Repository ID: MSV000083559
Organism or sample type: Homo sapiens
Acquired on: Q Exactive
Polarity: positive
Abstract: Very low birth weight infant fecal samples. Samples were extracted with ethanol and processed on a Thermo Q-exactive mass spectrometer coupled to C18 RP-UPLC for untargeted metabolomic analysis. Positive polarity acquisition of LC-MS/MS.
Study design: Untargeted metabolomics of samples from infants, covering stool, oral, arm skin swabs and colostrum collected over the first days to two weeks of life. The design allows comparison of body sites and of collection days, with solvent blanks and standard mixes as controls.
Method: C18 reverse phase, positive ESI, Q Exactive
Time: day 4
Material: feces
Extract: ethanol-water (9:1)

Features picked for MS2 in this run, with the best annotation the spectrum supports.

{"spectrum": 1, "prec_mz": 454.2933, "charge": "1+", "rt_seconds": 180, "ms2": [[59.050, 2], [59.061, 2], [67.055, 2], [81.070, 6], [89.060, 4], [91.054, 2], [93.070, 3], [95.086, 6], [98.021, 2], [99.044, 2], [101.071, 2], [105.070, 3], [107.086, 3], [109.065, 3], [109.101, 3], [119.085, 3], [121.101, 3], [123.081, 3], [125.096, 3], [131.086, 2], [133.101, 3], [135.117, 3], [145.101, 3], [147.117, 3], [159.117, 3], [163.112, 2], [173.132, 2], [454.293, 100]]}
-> The ion is C26H41NNaO4+. This ion alone may not settle the call. Confidence 0.92.
Assigned peaks: 454.293 C26H41NNaO4+ (precursor); 173.132 C13H17+; 163.112 C11H15O+; 159.117 C12H15+; 147.117 C11H15+; 145.101 C11H13+; 135.117 C10H15+; 133.101 C10H13+; 131.086 C10H11+; 125.096 C8H13O+; 123.081 C8H11O+; 121.101 C9H13+; 119.085 C9H11+; 109.101 C8H13+; 109.065 C7H9O+; 107.086 C8H11+; 105.070 C8H9+; 99.044 C5H7O2+; 98.021 C2H5NNaO2+; 95.086 C7H11+; 93.070 C7H9+; 91.054 C7H7+; 81.070 C6H9+; 67.055 C5H7+; 59.050 C3H7O+

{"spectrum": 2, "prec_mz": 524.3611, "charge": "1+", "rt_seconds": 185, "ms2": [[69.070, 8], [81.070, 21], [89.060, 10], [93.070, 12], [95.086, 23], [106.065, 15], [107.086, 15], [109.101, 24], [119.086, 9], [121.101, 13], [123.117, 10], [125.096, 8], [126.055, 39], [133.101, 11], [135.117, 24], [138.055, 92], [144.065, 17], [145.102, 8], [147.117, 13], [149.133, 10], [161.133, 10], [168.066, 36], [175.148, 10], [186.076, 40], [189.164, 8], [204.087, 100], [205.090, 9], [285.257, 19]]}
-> Likely formula C29H49NO7 ([M+H]+, ion C29H50NO7+). Confidence 0.94.
Chance of each structure for C29H49NO7 [M+H]+: CC(=O)NC1C(OC(C)C2CCC3C4CCC5CC(O)CCC5(C)C4CCC23C)OC(CO)C(O)C1O (in silico): 0.08; CC(=O)NC1C(OC2CCC3(C)C(CCC4C3CCC3(C)C(C(C)O)CCC43)C2)OC(CO)C(O)C1O (in silico): 0.08; none of these: 0.84
Assigned peaks: 285.257 C21H33+; 204.087 C8H14NO5+; 189.164 C14H21+; 186.076 C8H12NO4+; 175.148 C13H19+; 168.066 C8H10NO3+; 161.133 C12H17+; 149.133 C11H17+; 147.117 C11H15+; 145.102 C11H13+; 144.065 C6H10NO3+; 138.055 C7H8NO2+; 135.117 C10H15+; 133.101 C10H13+; 126.055 C6H8NO2+; 125.096 C8H13O+; 123.117 C9H15+; 121.101 C9H13+; 119.086 C9H11+; 109.101 C8H13+; 107.086 C8H11+; 106.065 C7H8N+; 95.086 C7H11+; 93.070 C7H9+; 81.070 C6H9+; 69.070 C5H9+

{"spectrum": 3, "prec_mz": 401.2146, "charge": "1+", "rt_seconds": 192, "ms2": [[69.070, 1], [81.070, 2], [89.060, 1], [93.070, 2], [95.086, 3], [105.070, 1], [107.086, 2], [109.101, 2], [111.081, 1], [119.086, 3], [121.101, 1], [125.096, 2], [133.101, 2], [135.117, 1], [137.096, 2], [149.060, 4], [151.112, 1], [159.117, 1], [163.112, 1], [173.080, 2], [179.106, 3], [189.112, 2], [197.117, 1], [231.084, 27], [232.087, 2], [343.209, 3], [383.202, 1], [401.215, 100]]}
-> Likely formula C18H34O8 ([M+Na]+, ion C18H34NaO8+). Confidence 0.90.
Assigned peaks: 401.215 C18H34NaO8+ (precursor); 383.202 C18H32NaO7+ (H2O lost); 343.209 C16H32NaO6+ (C2H2O2 lost); 231.084 C8H16NaO6+; 197.117 C11H17O3+; 189.112 C9H17O4+; 179.106 C11H15O2+; 163.112 C11H15O+; 159.117 C12H15+; 151.112 C10H15O+; 149.060 C9H9O2+; 137.096 C9H13O+; 135.117 C10H15+; 133.101 C10H13+; 125.096 C8H13O+; 121.101 C9H13+; 119.086 C9H11+; 111.081 C7H11O+; 109.101 C8H13+; 107.086 C8H11+; 105.070 C8H9+; 95.086 C7H11+; 93.070 C7H9+; 89.060 C4H9O2+; 81.070 C6H9+; 69.070 C5H9+

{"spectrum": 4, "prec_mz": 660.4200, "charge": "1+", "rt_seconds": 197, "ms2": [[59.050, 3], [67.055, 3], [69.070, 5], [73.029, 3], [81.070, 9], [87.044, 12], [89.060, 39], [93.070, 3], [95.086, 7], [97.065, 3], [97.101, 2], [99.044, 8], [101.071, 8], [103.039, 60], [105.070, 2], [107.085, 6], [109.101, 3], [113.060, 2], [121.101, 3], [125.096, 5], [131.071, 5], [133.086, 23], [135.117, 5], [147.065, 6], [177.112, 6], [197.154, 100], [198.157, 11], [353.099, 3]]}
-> Likely formula C30H58O14 ([M+NH4]+, ion C30H62NO14+). Confidence 0.97.
Assigned peaks: 197.154 C12H21O2+; 177.112 C8H17O4+; 147.065 C6H11O4+; 135.117 C10H15+; 133.086 C6H13O3+; 131.071 C6H11O3+; 125.096 C8H13O+; 107.085 C8H11+; 103.039 C4H7O3+; 99.044 C5H7O2+; 95.086 C7H11+; 89.060 C4H9O2+; 87.044 C4H7O2+; 81.070 C6H9+; 69.070 C5H9+

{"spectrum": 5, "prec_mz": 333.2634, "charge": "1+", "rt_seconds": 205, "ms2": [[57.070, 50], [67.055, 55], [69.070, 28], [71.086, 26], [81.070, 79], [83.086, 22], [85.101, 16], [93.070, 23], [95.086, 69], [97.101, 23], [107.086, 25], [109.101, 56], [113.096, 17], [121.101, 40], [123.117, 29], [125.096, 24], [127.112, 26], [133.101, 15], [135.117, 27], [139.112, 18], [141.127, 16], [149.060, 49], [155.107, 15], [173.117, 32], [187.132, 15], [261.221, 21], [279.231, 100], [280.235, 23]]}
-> Likely formula C18H36O5 ([M+H]+, ion C18H37O5+). Class: Fatty Acyls. Confidence 0.95.
Chance of each structure for C18H36O5 [M+H]+: CCCCCC(O)C(O)CC(O)CCCCCCCCC(=O)O (in silico): 0.05; 9,10,13-trihydroxystearic acid, CCCCCC(O)CCC(O)C(O)CCCCCCCC(=O)O: 0.04; 9,12,13-trihydroxyoctadecanoic acid, CCCCCC(O)C(O)CCC(O)CCCCCCCC(=O)O (in silico): 0.03; none of these: 0.88
Assigned peaks: 279.231 C18H31O2+ (3 H2O lost); 261.221 C18H29O+ (H8O4 lost); 187.132 C10H19O3+; 173.117 C9H17O3+; 155.107 C9H15O2+; 141.127 C9H17O+; 139.112 C9H15O+; 135.117 C10H15+; 133.101 C10H13+; 127.112 C8H15O+; 125.096 C8H13O+; 123.117 C9H15+; 121.101 C9H13+; 113.096 C7H13O+; 109.101 C8H13+; 107.086 C8H11+; 97.101 C7H13+; 95.086 C7H11+; 93.070 C7H9+; 85.101 C6H13+; 83.086 C6H11+; 81.070 C6H9+; 71.086 C5H11+; 69.070 C5H9+; 67.055 C5H7+; 57.070 C4H9+

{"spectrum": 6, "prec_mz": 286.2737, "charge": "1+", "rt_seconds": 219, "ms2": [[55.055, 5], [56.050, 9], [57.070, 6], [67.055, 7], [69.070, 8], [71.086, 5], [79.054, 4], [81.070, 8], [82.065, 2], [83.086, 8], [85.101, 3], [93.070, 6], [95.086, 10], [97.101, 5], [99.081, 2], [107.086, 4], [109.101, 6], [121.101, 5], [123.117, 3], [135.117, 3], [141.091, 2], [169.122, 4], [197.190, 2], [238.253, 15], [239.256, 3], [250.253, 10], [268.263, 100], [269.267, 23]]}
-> Likely formula C17H35NO2 ([M+H]+, ion C17H36NO2+). Class: Organooxygen compounds. Confidence 0.95.
Assigned peaks: 268.263 C17H34NO+ (H2O lost); 250.253 C17H32N+ (2 H2O lost); 238.253 C16H32N+ (CH4O2 lost); 121.101 C9H13+; 109.101 C8H13+; 97.101 C7H13+; 95.086 C7H11+; 93.070 C7H9+; 83.086 C6H11+; 81.070 C6H9+; 71.086 C5H11+; 69.070 C5H9+; 67.055 C5H7+; 57.070 C4H9+; 56.050 C3H6N+; 55.055 C4H7+

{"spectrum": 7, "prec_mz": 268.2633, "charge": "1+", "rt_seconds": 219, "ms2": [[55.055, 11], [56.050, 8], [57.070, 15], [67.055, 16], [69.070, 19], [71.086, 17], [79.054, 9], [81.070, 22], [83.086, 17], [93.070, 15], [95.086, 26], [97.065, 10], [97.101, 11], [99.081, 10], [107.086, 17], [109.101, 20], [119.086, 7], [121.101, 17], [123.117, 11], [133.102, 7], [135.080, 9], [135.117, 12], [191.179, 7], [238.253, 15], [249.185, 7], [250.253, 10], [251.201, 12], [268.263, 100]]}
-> The ion is C17H34NO+. Confidence 0.99. May be an in-source fragment of 6.
Assigned peaks: 268.263 C17H34NO+ (precursor); 250.253 C17H32N+ (H2O lost); 238.253 C16H32N+ (CH2O lost); 191.179 C14H23+ (C3H11NO lost); 135.117 C10H15+; 133.102 C10H13+; 123.117 C9H15+; 121.101 C9H13+; 119.086 C9H11+; 109.101 C8H13+; 107.086 C8H11+; 99.081 C6H11O+; 97.101 C7H13+; 97.065 C6H9O+; 95.086 C7H11+; 93.070 C7H9+; 83.086 C6H11+; 81.070 C6H9+; 79.054 C6H7+; 71.086 C5H11+; 69.070 C5H9+; 67.055 C5H7+; 57.070 C4H9+; 56.050 C3H6N+; 55.055 C4H7+

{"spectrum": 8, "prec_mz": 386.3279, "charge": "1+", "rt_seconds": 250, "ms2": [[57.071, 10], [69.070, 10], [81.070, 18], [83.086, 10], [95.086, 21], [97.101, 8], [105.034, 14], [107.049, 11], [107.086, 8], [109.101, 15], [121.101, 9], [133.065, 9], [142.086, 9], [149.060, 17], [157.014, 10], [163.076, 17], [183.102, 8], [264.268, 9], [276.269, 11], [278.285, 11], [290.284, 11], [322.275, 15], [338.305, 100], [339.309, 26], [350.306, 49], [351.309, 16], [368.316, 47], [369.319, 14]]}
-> Best ion formula, uncertain: C22H44NO4+. Confidence 0.76.
Assigned peaks: 368.316 C22H42NO3+ (H2O lost); 350.306 C22H40NO2+ (2 H2O lost); 338.305 C21H40NO2+ (CH4O2 lost); 322.275 C20H36NO2+ (C2H8O2 lost); 290.284 C20H36N+ (C2H8O4 lost); 278.285 C19H36N+; 276.269 C19H34N+; 264.268 C18H34N+; 183.102 C10H15O3+; 163.076 C10H11O2+; 149.060 C9H9O2+; 142.086 C7H12NO2+; 133.065 C9H9O+; 121.101 C9H13+; 109.101 C8H13+; 107.086 C8H11+; 107.049 C7H7O+; 105.034 C7H5O+; 97.101 C7H13+; 95.086 C7H11+; 83.086 C6H11+; 81.070 C6H9+; 69.070 C5H9+; 57.071 C4H9+

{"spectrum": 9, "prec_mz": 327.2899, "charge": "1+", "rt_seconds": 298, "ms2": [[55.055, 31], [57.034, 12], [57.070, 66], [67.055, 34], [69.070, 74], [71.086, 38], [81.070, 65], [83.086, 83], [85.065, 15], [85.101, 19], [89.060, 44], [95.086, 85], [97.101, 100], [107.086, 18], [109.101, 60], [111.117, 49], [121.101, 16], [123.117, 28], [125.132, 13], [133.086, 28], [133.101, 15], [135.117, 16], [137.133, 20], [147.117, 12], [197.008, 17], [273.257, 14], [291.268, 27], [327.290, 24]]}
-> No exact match. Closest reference: FA 18:1 ([M+H]+ 283.2632), shifted by +44.0262 (+C2H4O). Ion C20H39O3+, neutral C20H38O3. The scaffold is a hypothesis.
Assigned peaks: 327.290 C20H39O3+ (precursor); 291.268 C20H35O+ (2 H2O lost); 137.133 C10H17+; 135.117 C10H15+; 133.101 C10H13+; 123.117 C9H15+; 121.101 C9H13+; 111.117 C8H15+; 109.101 C8H13+; 107.086 C8H11+; 97.101 C7H13+; 95.086 C7H11+; 85.101 C6H13+; 85.065 C5H9O+; 83.086 C6H11+; 81.070 C6H9+; 71.086 C5H11+; 69.070 C5H9+; 67.055 C5H7+; 57.070 C4H9+; 57.034 C3H5O+; 55.055 C4H7+

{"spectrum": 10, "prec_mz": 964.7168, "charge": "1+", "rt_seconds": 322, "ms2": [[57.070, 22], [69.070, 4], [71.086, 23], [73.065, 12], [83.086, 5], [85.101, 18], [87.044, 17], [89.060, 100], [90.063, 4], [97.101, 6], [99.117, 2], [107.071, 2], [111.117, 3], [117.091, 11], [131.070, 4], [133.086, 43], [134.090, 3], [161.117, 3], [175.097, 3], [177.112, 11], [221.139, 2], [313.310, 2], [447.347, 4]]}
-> Likely formula C48H98O17 ([M+NH4]+, ion C48H102NO17+). Confidence 0.96.
Chance of each structure for C48H98O17 [M+NH4]+: CCCCCCCCCCCCCCCCOCCOCCOCCOCCOCCOCCOCCOCCOCCOCCOCCOCCOCCOCCOCCOCCO: 0.30; none of these: 0.70
Assigned peaks: 447.347 C28H47O4+; 177.112 C8H17O4+; 133.086 C6H13O3+; 117.091 C6H13O2+; 97.101 C7H13+; 89.060 C4H9O2+; 87.044 C4H7O2+; 85.101 C6H13+; 83.086 C6H11+; 73.065 C4H9O+; 71.086 C5H11+; 69.070 C5H9+; 57.070 C4H9+

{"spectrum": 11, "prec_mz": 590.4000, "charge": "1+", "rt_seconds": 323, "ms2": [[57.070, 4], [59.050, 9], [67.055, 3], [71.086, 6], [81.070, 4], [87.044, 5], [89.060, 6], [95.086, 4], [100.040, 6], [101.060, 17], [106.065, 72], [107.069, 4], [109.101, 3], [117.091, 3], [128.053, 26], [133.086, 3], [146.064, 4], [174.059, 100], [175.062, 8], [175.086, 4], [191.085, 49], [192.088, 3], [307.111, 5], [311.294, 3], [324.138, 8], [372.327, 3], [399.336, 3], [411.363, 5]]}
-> Likely formula C33H55N3O4S ([M+H]+, ion C33H56N3O4S+). Class: Carboxylic acids and derivatives. Confidence 0.90.
Chance of each structure for C33H55N3O4S [M+H]+: CCCCCCCCCCCCCCCCCC(=O)NC(C(=O)NCC1NC(C(=O)O)C(C)(C)S1)c1ccccc1 (in silico): 0.22; none of these: 0.78
Assigned peaks: 411.363 C29H47O+; 175.086 C10H11N2O+; 174.059 C7H12NO2S+; 128.053 C6H10NS+; 106.065 C7H8N+; 101.060 C5H9O2+; 100.040 C4H6NO2+; 95.086 C7H11+; 87.044 C4H7O2+; 81.070 C6H9+; 71.086 C5H11+; 59.050 C3H7O+; 57.070 C4H9+

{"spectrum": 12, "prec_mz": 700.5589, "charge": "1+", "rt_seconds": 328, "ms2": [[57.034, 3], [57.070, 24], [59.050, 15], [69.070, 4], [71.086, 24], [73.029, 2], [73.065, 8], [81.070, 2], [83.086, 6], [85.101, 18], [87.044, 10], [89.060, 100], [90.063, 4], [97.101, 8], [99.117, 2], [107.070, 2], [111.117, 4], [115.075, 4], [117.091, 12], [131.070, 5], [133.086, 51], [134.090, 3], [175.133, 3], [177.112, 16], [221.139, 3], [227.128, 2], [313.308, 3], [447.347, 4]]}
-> Likely formula C36H74O11 ([M+NH4]+, ion C36H78NO11+). Class: Organooxygen compounds. Confidence 0.94.
Chance of each structure for C36H74O11 [M+NH4]+: CCCCCCCCCCCCCCCCOCCOCCOCCOCCOCCOCCOCCOCCOCCOCCO: 0.50; none of these: 0.50
Assigned peaks: 177.112 C8H17O4+; 133.086 C6H13O3+; 131.070 C6H11O3+; 117.091 C6H13O2+; 97.101 C7H13+; 89.060 C4H9O2+; 87.044 C4H7O2+; 85.101 C6H13+; 83.086 C6H11+; 73.065 C4H9O+; 71.086 C5H11+; 59.050 C3H7O+; 57.070 C4H9+
